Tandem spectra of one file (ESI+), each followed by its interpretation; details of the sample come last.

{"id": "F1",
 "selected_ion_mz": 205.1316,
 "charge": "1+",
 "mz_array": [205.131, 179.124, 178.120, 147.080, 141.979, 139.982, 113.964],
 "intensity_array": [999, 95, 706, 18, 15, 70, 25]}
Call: The ion is C10H18N2NaO+. (p = 0.94). Elutes at 176 s.
Peaks:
- 178.120 = C9H17NNaO+ (loss of HCN)
- 205.131 = C10H18N2NaO+ (precursor)

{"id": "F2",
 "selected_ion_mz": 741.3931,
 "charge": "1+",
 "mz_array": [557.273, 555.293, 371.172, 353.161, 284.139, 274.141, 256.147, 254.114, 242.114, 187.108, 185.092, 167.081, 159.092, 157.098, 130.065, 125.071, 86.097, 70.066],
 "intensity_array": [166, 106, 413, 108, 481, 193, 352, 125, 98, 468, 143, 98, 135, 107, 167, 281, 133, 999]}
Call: Likely formula C36H52N8O9 ([M+H]+, ion C36H53N8O9+). Class: Polypeptides. (p = 0.98). Elutes at 166 s.
Peaks:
- 70.066 = C4H8N+
- 86.097 = C5H12N+
- 125.071 = C6H9N2O+
- 130.065 = C9H8N+
- 157.098 = C7H13N2O2+
- 159.092 = C10H11N2+
- 167.081 = C8H11N2O2+
- 185.092 = C8H13N2O3+
- 187.108 = C8H15N2O3+
- 256.147 = C17H20O2+•
- 284.139 = C16H18N3O2+

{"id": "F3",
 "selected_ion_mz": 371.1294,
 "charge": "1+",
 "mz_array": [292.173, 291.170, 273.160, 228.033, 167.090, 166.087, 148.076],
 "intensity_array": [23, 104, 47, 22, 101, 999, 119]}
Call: Not annotated. Elutes at 155 s.

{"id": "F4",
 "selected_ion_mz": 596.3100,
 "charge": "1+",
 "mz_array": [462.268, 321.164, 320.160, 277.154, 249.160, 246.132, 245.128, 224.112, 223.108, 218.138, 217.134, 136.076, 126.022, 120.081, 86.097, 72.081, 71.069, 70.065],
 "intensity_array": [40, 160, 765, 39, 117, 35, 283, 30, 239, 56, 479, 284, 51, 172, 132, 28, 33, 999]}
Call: Likely formula C31H41N5O7 ([M+H]+, ion C31H42N5O7+). Class: Polypeptides. (p = 0.93). Elutes at 169 s.
Peaks:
- 70.065 = C4H8N+
- 86.097 = C5H12N+
- 120.081 = C8H10N+
- 136.076 = C8H10NO+
- 217.134 = C13H17N2O+
- 223.108 = C11H15N2O3+
- 245.128 = C14H17N2O2+
- 249.160 = C14H21N2O2+
- 320.160 = C16H22N3O4+
- 462.268 = C30H32N5+ (loss of CH10O7)
Possible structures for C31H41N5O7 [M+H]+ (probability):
- CCC(C)C(NC(=O)C(N)Cc1ccc(O)cc1)C(=O)N1CCCC1C(=O)NC(Cc1ccccc1)C(=O)NCC(=O)O (in silico), p=0.16
- CC(C)CC(NC(=O)C(N)Cc1ccc(O)cc1)C(=O)N1CCCC1C(=O)NC(Cc1ccccc1)C(=O)NCC(=O)O (in silico), p=0.03
- other, p=0.81

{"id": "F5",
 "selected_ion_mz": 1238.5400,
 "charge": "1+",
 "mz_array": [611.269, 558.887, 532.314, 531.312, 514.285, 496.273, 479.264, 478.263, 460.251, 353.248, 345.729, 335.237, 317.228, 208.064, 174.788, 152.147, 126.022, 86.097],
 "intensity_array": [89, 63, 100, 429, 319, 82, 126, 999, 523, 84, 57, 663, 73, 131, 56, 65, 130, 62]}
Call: Unassigned. Elutes at 179 s.

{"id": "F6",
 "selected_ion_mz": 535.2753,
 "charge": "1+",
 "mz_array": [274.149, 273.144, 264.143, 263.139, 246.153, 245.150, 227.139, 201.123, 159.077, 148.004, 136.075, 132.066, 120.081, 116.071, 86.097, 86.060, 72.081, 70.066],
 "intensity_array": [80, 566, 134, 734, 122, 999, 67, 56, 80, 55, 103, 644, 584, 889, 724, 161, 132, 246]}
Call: The ion is C26H39N4O8+. (p = 0.94). Elutes at 158 s.
Peaks:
- 70.066 = C4H8N+
- 72.081 = C4H10N+
- 86.060 = C4H8NO+
- 86.097 = C5H12N+
- 116.071 = C5H10NO2+
- 120.081 = C8H10N+
- 132.066 = C5H10NO3+
- 136.075 = C8H10NO+
- 159.077 = C6H11N2O3+
- 201.123 = C9H17N2O3+
- 227.139 = C11H19N2O3+
- 245.150 = C11H21N2O4+
- 263.139 = C14H19N2O3+
- 273.144 = C12H21N2O5+

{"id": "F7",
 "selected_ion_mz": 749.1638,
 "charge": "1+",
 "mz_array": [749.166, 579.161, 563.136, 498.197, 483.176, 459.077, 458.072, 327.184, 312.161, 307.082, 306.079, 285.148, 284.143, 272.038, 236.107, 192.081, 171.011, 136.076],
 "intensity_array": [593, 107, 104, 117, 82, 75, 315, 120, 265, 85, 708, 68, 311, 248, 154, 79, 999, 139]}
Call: Putatively Acid Blue 9 (C37H36N2O9S3, [M+H]+): S(=O)(=O)(O)c1ccccc1C(=C1C=CC(=[N+](CC)Cc2cccc(S(=O)(=O)O)c2)C=C1)c1ccc(N(CC)Cc2cccc(S(=O)(=O)[O-])c2)cc1. Belongs to Benzene and substituted derivatives. Elutes at 182 s.
Peaks:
- 136.076 = C8H10NO+
- 171.011 = C7H7O3S+
- 192.081 = C14H10N+
- 236.107 = C16H14NO+
- 272.038 = C14H10NO3S+
- 284.143 = C21H18N+
- 306.079 = C15H16NO4S+
- 498.197 = C27H32NO6S+
- 749.166 = C37H37N2O9S3+ (precursor)

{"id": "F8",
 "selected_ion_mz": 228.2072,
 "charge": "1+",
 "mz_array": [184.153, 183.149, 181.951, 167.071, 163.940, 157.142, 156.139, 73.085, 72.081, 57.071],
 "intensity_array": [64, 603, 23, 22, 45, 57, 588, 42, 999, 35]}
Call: The ion is C12H26N3O+. (p = 0.92). Elutes at 176 s.
Peaks:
- 72.081 = C4H10N+ (loss of C8H16N2O)
- 156.139 = C9H18NO+ (loss of C3H8N2)
- 183.149 = C10H19N2O+ (loss of C2H7N)

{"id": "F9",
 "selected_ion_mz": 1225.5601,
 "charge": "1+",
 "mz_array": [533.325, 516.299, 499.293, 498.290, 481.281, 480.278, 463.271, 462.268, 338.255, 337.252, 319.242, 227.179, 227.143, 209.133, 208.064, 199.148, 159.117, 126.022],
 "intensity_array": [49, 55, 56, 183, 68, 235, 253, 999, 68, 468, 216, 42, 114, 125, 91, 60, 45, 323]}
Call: Unknown. Elutes at 183 s.

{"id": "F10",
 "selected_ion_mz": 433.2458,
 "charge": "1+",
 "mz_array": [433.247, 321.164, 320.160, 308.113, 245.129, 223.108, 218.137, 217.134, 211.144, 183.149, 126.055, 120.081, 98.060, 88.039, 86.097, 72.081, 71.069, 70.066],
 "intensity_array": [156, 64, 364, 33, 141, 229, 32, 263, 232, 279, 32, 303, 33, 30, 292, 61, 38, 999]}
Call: Likely formula C22H32N4O5 ([M+H]+, ion C22H33N4O5+). Class: Polypeptides. (p = 1.00). Elutes at 150 s.
Peaks:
- 70.066 = C4H8N+
- 72.081 = C4H10N+
- 86.097 = C5H12N+
- 120.081 = C8H10N+
- 183.149 = C10H19N2O+
- 211.144 = C11H19N2O2+
- 217.134 = C13H17N2O+
- 223.108 = C11H15N2O3+
- 245.129 = C14H17N2O2+ (loss of C8H16N2O3)
- 320.160 = C16H22N3O4+ (loss of C6H11NO)
- 433.247 = C22H33N4O5+ (precursor)
Possible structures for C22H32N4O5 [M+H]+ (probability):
- CCC(C)C(N)C(=O)N1CCCC1C(=O)NC(Cc1ccccc1)C(=O)NCC(=O)O (in silico), p=0.13
- CC(C)CC(N)C(=O)N1CCCC1C(=O)NC(Cc1ccccc1)C(=O)NCC(=O)O (in silico), p=0.07
- other, p=0.80

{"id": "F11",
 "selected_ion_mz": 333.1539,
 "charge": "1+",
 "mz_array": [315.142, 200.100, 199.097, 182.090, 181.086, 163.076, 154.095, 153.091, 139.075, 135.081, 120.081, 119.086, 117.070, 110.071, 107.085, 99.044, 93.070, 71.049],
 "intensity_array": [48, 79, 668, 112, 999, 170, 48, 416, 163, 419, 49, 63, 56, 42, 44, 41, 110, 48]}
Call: Likely formula C15H24O8 ([M+H]+, ion C15H25O8+). (p = 0.96). Elutes at 155 s.
Peaks:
- 71.049 = C4H7O+
- 93.070 = C7H9+
- 99.044 = C5H7O2+
- 107.085 = C8H11+
- 117.070 = C9H9+
- 119.086 = C9H11+
- 135.081 = C9H11O+ (loss of C6H14O7)
- 139.075 = C8H11O2+ (loss of C7H14O6)
- 153.091 = C9H13O2+ (loss of C6H12O6)
- 163.076 = C10H11O2+ (loss of C5H14O6)
- 181.086 = C10H13O3+ (loss of C5H12O5)
- 199.097 = C10H15O4+ (loss of C5H10O4)
- 315.142 = C15H23O7+ (loss of H2O)

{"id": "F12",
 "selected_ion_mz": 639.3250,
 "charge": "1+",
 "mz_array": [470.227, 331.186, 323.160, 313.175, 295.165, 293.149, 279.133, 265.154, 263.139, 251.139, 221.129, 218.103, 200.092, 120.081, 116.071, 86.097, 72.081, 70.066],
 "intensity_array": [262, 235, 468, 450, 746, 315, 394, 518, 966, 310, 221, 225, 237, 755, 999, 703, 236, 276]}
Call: Likely formula C30H46N4O11 ([M+H]+, ion C30H47N4O11+). (p = 0.96). Elutes at 149 s.
Peaks:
- 70.066 = C4H8N+
- 72.081 = C4H10N+
- 86.097 = C5H12N+
- 116.071 = C5H10NO2+
- 120.081 = C8H10N+
- 200.092 = C9H14NO4+
- 218.103 = C9H16NO5+
- 221.129 = C12H17N2O2+
- 251.139 = C13H19N2O3+
- 263.139 = C14H19N2O3+
- 265.154 = C14H21N2O3+
- 279.133 = C14H19N2O4+
- 293.149 = C15H21N2O4+
- 295.165 = C15H23N2O4+
- 313.175 = C15H25N2O5+
- 323.160 = C16H23N2O5+
- 331.186 = C15H27N2O6+
Possible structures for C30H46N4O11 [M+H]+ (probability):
- CC(C)CC(NC(=O)C(NCC(=O)C(O)C(O)C(O)CO)C(C)O)C(=O)NC(Cc1ccccc1)C(=O)N1CCCC1C(=O)O (in silico), p=0.18
- other, p=0.82

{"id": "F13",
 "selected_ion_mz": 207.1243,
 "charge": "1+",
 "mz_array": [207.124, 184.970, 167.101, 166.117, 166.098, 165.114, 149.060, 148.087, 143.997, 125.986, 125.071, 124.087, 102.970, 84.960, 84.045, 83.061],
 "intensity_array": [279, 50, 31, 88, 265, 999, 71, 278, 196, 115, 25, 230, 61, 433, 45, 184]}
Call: The ion is C10H15N4O+. (p = 0.96). Elutes at 172 s.
Peaks:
- 83.061 = C4H7N2+ (loss of C6H8N2O)
- 84.045 = C4H6NO+ (loss of C6H9N3)
- 124.087 = C6H10N3+ (loss of C4H5NO)
- 148.087 = C8H10N3+ (loss of C2H5NO)
- 165.114 = C8H13N4+ (loss of C2H2O)
- 166.098 = C8H12N3O+ (loss of C2H3N)
- 207.124 = C10H15N4O+ (precursor)

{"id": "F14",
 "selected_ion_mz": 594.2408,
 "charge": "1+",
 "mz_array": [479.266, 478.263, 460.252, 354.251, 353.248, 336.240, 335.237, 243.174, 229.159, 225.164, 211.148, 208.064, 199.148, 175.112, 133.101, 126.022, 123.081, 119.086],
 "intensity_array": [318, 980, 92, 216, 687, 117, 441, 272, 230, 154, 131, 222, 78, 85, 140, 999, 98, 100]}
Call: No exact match. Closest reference: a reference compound, CC(CCC(=O)NCCS(=O)(=O)O)C1CCC2C3CCC4CC(OS(=O)(=O)O)CCC4(C)C3CC(O)C12C ([M+H]+ 580.2609), shifted by +13.9793 (+O -H2). 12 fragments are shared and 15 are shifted. That gives C26H43NO10S2 ([M+H]+). The formula is firmer than the structure. Elutes at 174 s.
Peaks:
- 126.022 = C2H8NO3S+
- 133.101 = C10H13+
- 175.112 = C12H15O+
- 208.064 = C7H14NO4S+
- 211.148 = C16H19+
- 225.164 = C17H21+
- 229.159 = C16H21O+
- 243.174 = C17H23O+
- 335.237 = C24H31O+
- 353.248 = C24H33O2+

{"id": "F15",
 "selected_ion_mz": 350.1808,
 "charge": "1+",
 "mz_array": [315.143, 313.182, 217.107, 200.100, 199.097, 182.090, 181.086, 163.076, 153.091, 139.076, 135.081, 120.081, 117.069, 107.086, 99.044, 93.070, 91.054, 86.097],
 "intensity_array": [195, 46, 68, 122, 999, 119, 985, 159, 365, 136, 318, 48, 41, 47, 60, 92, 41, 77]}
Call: Likely formula C15H24O8 ([M+NH4]+, ion C15H28NO8+). (p = 0.99). Elutes at 156 s.
Peaks:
- 91.054 = C7H7+
- 93.070 = C7H9+
- 99.044 = C5H7O2+
- 107.086 = C8H11+
- 117.069 = C9H9+
- 135.081 = C9H11O+
- 139.076 = C8H11O2+
- 153.091 = C9H13O2+ (loss of C6H15NO6)
- 163.076 = C10H11O2+ (loss of C5H17NO6)
- 181.086 = C10H13O3+ (loss of C5H15NO5)
- 199.097 = C10H15O4+ (loss of C5H13NO4)
- 217.107 = C10H17O5+ (loss of C5H11NO3)
- 315.143 = C15H23O7+ (loss of H2O + NH3)

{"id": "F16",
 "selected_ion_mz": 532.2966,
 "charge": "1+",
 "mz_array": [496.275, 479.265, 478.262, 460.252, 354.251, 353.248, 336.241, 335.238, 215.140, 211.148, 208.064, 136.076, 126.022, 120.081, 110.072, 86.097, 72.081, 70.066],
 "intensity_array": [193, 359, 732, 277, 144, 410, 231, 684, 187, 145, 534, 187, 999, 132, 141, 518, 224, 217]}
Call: Likely formula C26H45NO8S ([M+H]+, ion C26H46NO8S+). Class: Steroids and steroid derivatives. (p = 0.93). Elutes at 173 s.
Peaks:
- 70.066 = C4H8N+
- 72.081 = C4H10N+
- 86.097 = C5H12N+
- 120.081 = C8H10N+
- 126.022 = C2H8NO3S+
- 136.076 = C8H10NO+
- 208.064 = C7H14NO4S+
- 211.148 = C16H19+
- 335.238 = C24H31O+ (loss of C2H15NO7S)
- 353.248 = C24H33O2+ (loss of C2H13NO6S)
- 460.252 = C26H38NO4S+ (loss of H8O4)
- 478.262 = C26H40NO5S+ (loss of 3 H2O)
- 496.275 = C26H42NO6S+ (loss of 2 H2O)
Possible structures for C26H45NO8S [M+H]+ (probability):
- CC(CCC(=O)NCCS(=O)(=O)O)C1CCC2(O)C3C(O)CC4CC(O)CC(O)C4(C)C3CCC12C, p=0.04
- CC(CCC(=O)NCCS(=O)(=O)O)C1CCC2C3C(O)C(O)C4CC(O)CCC4(C)C3CC(O)C12C (in silico), p=0.03
- CC(CCC(=O)NCCS(=O)(=O)O)C1C(O)CC2C3C(O)C(O)C4CC(O)CCC4(C)C3CCC21C (in silico), p=0.03
- other, p=0.90

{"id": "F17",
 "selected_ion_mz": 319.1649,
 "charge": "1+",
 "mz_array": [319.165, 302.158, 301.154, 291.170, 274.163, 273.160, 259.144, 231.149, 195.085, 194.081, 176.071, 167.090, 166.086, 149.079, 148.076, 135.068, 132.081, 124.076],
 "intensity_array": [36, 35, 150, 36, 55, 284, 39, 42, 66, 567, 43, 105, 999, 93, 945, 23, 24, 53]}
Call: The ion is C17H23N2O4+. (p = 1.00). Elutes at 179 s.
Peaks:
- 124.076 = C7H10NO+ (loss of C10H13NO3)
- 148.076 = C9H10NO+ (loss of C8H13NO3)
- 166.086 = C9H12NO2+ (loss of C8H11NO2)
- 176.071 = C10H10NO2+ (loss of C7H13NO2)
- 194.081 = C10H12NO3+ (loss of C7H11NO)
- 231.149 = C14H19N2O+ (loss of C3H4O3)
- 273.160 = C16H21N2O2+ (loss of CH2O2)
- 301.154 = C17H21N2O3+ (loss of H2O)
- 319.165 = C17H23N2O4+ (precursor)

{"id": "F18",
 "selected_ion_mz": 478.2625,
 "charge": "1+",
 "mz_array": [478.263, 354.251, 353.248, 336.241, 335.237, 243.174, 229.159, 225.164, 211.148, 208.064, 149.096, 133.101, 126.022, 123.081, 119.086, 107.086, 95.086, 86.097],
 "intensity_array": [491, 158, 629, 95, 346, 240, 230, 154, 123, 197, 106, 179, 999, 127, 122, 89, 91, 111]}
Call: The ion is C26H40NO5S+. Class: Steroids and steroid derivatives. Possibly formed in the source. (p = 0.99). Elutes at 174 s.
Peaks:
- 86.097 = C5H12N+
- 95.086 = C7H11+
- 107.086 = C8H11+
- 119.086 = C9H11+
- 123.081 = C8H11O+
- 126.022 = C2H8NO3S+
- 133.101 = C10H13+
- 149.096 = C10H13O+
- 208.064 = C7H14NO4S+
- 211.148 = C16H19+
- 225.164 = C17H21+
- 229.159 = C16H21O+
- 243.174 = C17H23O+
- 335.237 = C24H31O+ (loss of C2H9NO4S)
- 353.248 = C24H33O2+ (loss of C2H7NO3S)
- 478.263 = C26H40NO5S+ (precursor)

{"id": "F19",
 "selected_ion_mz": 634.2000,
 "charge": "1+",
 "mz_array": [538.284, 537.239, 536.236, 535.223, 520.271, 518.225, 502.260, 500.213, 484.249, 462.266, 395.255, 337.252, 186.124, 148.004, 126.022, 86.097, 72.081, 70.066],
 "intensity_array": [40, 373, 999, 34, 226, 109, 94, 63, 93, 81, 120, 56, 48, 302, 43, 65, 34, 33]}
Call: No annotation. Elutes at 182 s.

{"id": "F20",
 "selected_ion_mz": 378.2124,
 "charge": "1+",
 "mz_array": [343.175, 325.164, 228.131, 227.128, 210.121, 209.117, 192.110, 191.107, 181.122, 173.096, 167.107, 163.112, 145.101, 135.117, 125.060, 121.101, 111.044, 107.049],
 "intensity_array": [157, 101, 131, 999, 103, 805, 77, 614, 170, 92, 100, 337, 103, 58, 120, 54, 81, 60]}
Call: Likely formula C17H28O8 ([M+NH4]+, ion C17H32NO8+). (p = 0.97). Elutes at 183 s.
Peaks:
- 107.049 = C7H7O+
- 111.044 = C6H7O2+
- 121.101 = C9H13+
- 125.060 = C7H9O2+
- 135.117 = C10H15+
- 145.101 = C11H13+
- 163.112 = C11H15O+
- 167.107 = C10H15O2+
- 173.096 = C12H13O+
- 181.122 = C11H17O2+ (loss of C6H15NO6)
- 191.107 = C12H15O2+ (loss of C5H17NO6)
- 227.128 = C12H19O4+ (loss of C5H13NO4)
- 325.164 = C17H25O6+ (loss of 2 H2O + NH3)
- 343.175 = C17H27O7+ (loss of H2O + NH3)

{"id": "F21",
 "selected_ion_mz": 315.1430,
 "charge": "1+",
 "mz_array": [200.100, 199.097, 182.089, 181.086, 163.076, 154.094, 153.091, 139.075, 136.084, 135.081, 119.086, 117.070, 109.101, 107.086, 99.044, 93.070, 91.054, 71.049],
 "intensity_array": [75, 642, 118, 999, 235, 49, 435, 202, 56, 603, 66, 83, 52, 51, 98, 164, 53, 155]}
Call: The ion is C15H23O7+. This ion alone may not settle the call. (p = 0.95). Elutes at 154 s.
Peaks:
- 71.049 = C4H7O+
- 91.054 = C7H7+
- 93.070 = C7H9+
- 99.044 = C5H7O2+
- 107.086 = C8H11+
- 109.101 = C8H13+
- 117.070 = C9H9+ (loss of C6H14O7)
- 119.086 = C9H11+ (loss of C6H12O7)
- 135.081 = C9H11O+ (loss of C6H12O6)
- 139.075 = C8H11O2+ (loss of C7H12O5)
- 153.091 = C9H13O2+ (loss of C6H10O5)
- 163.076 = C10H11O2+ (loss of C5H12O5)
- 181.086 = C10H13O3+ (loss of C5H10O4)
- 199.097 = C10H15O4+ (loss of C5H8O3)

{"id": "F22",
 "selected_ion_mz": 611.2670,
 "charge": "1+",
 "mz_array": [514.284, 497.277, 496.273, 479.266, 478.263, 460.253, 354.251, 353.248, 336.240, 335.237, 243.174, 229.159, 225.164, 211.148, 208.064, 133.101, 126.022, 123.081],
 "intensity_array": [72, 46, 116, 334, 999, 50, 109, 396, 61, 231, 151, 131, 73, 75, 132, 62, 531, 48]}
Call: Likely formula C26H43NO10S2 ([M+NH4]+, ion C26H47N2O10S2+). (p = 0.96). Elutes at 174 s.
Peaks:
- 123.081 = C8H11O+
- 126.022 = C2H8NO3S+
- 133.101 = C10H13+
- 208.064 = C7H14NO4S+
- 211.148 = C16H19+
- 225.164 = C17H21+
- 229.159 = C16H21O+
- 243.174 = C17H23O+
- 496.273 = C23H46NO6S2+ (loss of C3HNO4)
- 514.284 = C26H44NO7S+ (loss of H3NO3S)
Possible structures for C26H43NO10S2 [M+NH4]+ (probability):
- Taurocholenate sulfate, CC(C=CC(=O)NCCS(=O)(=O)O)C1CCC2C3C(O)CC4CC(OS(=O)(=O)O)CCC4(C)C3CC(O)C12C, p=0.10
- CC(CCC(=O)NCCS(=O)(=O)O)C1CCC2C3C(OS(=O)(=O)O)CC4CC(=O)CCC4(C)C3CC(O)C12C (in silico), p=0.07
- CC(CCC(=O)NCCS(=O)(=O)O)C1CCC2C3C(O)CC4CC(=O)CCC4(C)C3CC(OS(=O)(=O)O)C12C (in silico), p=0.04
- other, p=0.79

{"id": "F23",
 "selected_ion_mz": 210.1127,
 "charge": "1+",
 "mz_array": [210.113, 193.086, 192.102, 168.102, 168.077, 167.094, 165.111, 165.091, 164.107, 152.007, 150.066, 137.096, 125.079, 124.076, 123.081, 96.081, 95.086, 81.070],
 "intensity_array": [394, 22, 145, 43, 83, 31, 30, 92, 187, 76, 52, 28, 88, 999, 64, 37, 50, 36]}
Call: The ion is C11H16NO3+. (p = 1.00). Elutes at 158 s.
Peaks:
- 95.086 = C7H11+ (loss of C4H5NO3)
- 123.081 = C8H11O+ (loss of C3H5NO2)
- 124.076 = C7H10NO+ (loss of C4H6O2)
- 164.107 = C10H14NO+ (loss of CH2O2)
- 165.091 = C10H13O2+ (loss of CH3NO)
- 168.102 = C9H14NO2+ (loss of C2H2O)
- 192.102 = C11H14NO2+ (loss of H2O)
- 210.113 = C11H16NO3+ (precursor)

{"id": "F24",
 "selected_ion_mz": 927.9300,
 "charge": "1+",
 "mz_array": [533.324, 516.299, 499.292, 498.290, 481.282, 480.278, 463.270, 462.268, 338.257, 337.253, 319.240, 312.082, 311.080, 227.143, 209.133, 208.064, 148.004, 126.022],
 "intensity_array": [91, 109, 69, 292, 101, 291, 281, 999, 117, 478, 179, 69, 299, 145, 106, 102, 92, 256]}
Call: No confident match or formula. Elutes at 186 s.

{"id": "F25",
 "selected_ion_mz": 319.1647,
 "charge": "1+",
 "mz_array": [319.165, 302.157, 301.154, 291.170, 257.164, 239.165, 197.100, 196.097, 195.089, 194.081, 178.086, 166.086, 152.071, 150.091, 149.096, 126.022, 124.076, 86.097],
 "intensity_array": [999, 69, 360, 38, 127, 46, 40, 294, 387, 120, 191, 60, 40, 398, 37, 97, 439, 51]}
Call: The ion is C17H23N2O4+. (p = 0.98). Elutes at 157 s.
Peaks:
- 86.097 = C5H12N+
- 124.076 = C7H10NO+ (loss of C10H13NO3)
- 149.096 = C10H13O+ (loss of C7H10N2O3)
- 150.091 = C9H12NO+ (loss of C8H11NO3)
- 152.071 = C8H10NO2+ (loss of C9H13NO2)
- 166.086 = C9H12NO2+ (loss of C8H11NO2)
- 178.086 = C10H12NO2+ (loss of C7H11NO2)
- 194.081 = C10H12NO3+ (loss of C7H11NO)
- 195.089 = C10H13NO3+•
- 196.097 = C10H14NO3+ (loss of C7H9NO)
- 257.164 = C16H21N2O+ (loss of CH2O3)
- 291.170 = C16H23N2O3+ (loss of CO)
- 301.154 = C17H21N2O3+ (loss of H2O)
- 319.165 = C17H23N2O4+ (precursor)

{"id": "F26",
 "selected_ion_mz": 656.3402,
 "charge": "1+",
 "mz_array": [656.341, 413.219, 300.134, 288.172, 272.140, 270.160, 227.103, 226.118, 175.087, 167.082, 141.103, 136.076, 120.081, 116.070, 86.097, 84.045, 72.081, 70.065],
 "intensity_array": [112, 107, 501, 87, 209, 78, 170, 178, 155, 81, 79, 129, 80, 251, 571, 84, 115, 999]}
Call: Likely formula C32H45N7O8 ([M+H]+, ion C32H46N7O8+). Class: Polypeptides. (p = 0.93). Elutes at 151 s.
Peaks:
- 70.065 = C4H8N+
- 72.081 = C4H10N+
- 84.045 = C4H6NO+
- 86.097 = C5H12N+
- 116.070 = C5H10NO2+
- 120.081 = C8H10N+
- 136.076 = C8H10NO+
- 141.103 = C7H13N2O+
- 167.082 = C8H11N2O2+
- 175.087 = C10H11N2O+
- 226.118 = C10H16N3O3+
- 270.160 = C16H20N3O+
- 272.140 = C15H18N3O2+
- 288.172 = C16H22N3O2+
- 300.134 = C16H18N3O3+
- 656.341 = C32H46N7O8+ (precursor)
Possible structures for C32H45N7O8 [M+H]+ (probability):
- CC(C)CC(NC(=O)C(Cc1c[nH]c2ccc(O)cc12)NC(=O)C1CCCN1)C(=O)NC(CCC(N)=O)C(=O)N1CCCC1C(=O)O (in silico), p=0.11
- CCC(C)C(NC(=O)C(Cc1c[nH]c2ccc(O)cc12)NC(=O)C1CCCN1)C(=O)NC(CCC(N)=O)C(=O)N1CCCC1C(=O)O (in silico), p=0.03
- other, p=0.86

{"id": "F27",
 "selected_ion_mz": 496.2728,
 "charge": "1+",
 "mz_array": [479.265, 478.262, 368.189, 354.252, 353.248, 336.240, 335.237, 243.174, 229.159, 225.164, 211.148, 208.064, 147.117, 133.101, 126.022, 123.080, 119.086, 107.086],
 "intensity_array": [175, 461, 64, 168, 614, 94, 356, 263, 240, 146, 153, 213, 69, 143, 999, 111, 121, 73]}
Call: The ion is C26H42NO6S+. Class: Steroids and steroid derivatives. (p = 1.00). Elutes at 174 s.
Peaks:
- 107.086 = C8H11+
- 119.086 = C9H11+
- 123.080 = C8H11O+
- 126.022 = C2H8NO3S+
- 133.101 = C10H13+
- 147.117 = C11H15+
- 208.064 = C7H14NO4S+
- 211.148 = C16H19+
- 225.164 = C17H21+
- 229.159 = C16H21O+
- 243.174 = C17H23O+
- 335.237 = C24H31O+ (loss of C2H11NO5S)
- 353.248 = C24H33O2+ (loss of C2H9NO4S)
- 368.189 = C19H30NO4S+ (loss of C7H12O2)
- 478.262 = C26H40NO5S+ (loss of H2O)

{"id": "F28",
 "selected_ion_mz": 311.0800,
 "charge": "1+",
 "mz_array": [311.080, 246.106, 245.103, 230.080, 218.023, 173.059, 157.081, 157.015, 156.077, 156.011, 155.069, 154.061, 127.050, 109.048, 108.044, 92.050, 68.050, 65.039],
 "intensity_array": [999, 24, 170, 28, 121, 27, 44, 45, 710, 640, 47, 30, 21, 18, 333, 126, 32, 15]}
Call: [M+H]+ of Sulfadimethoxine (C12H14N4O4S); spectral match. COc1cc(NS(=O)(=O)c2ccc(N)cc2)nc(OC)n1 The isomer Sulfadoxine (COc1ncnc(NS(=O)(=O)c2ccc(N)cc2)c1OC) fits about as well. May be an in-source fragment of F24. Elutes at 187 s.
Peaks:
- 65.039 = C5H5+
- 92.050 = C6H6N+
- 108.044 = C6H6NO+
- 127.050 = C5H7N2O2+ (loss of C7H8N2O2S)
- 154.061 = C6H8N3O2+ (loss of C6H7NO2S)
- 156.011 = C6H6NO2S+ (loss of C6H9N3O2)
- 156.077 = C6H10N3O2+ (loss of C6H5NO2S)
- 218.023 = C6H8N3O4S+ (loss of C6H7N)
- 245.103 = C12H13N4O2+ (loss of H2O2S)
- 311.080 = C12H15N4O4S+ (precursor)

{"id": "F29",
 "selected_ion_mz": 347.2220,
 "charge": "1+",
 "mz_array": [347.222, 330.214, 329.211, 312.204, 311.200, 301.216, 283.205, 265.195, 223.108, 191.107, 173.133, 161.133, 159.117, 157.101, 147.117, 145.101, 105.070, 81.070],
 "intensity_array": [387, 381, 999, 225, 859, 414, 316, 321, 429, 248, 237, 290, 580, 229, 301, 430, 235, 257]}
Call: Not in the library, but it fragments like Digitoxigenin (CC12CCC(O)CC1CCC1C2CCC2(C)C(C3=CC(=O)OC3)CCC12O) offset by -28.0313 = -C2H4. 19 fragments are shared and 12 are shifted. Ion C21H31O4+, neutral C21H30O4. The formula is firmer than the structure. Elutes at 176 s.
Peaks:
- 81.070 = C6H9+
- 105.070 = C8H9+
- 145.101 = C11H13+
- 147.117 = C11H15+
- 157.101 = C12H13+ (loss of C9H18O4)
- 159.117 = C12H15+ (loss of C9H16O4)
- 161.133 = C12H17+ (loss of C9H14O4)
- 173.133 = C13H17+ (loss of C8H14O4)
- 265.195 = C20H25+ (loss of CH6O4)
- 311.200 = C21H27O2+ (loss of 2 H2O)
- 329.211 = C21H29O3+ (loss of H2O)
- 347.222 = C21H31O4+ (precursor)

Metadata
Source: Mus musculus
Mass spectrometer: Q Exactive
Study design: Fecal metabolomics of mice subjected to sleep disruption compared with undisturbed controls. Mice on regular chow or high-fat diet were sampled before sleep disruption and 2 and 4 days after it began.
Preparation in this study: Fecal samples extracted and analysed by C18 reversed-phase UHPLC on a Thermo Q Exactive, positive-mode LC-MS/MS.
Sample metadata: method: C18 RP UHPLC, Q Exactive, positive mode; material: feces; time: day 4 of sleep disruption; treatment: control (no sleep disruption); strain: C57BL/6N; latitude and longitude as deposited: 42.06 N, 87.67 W; medium: high-fat diet
Data set: ONR MouseStudy
Tags: Sleep Disruption
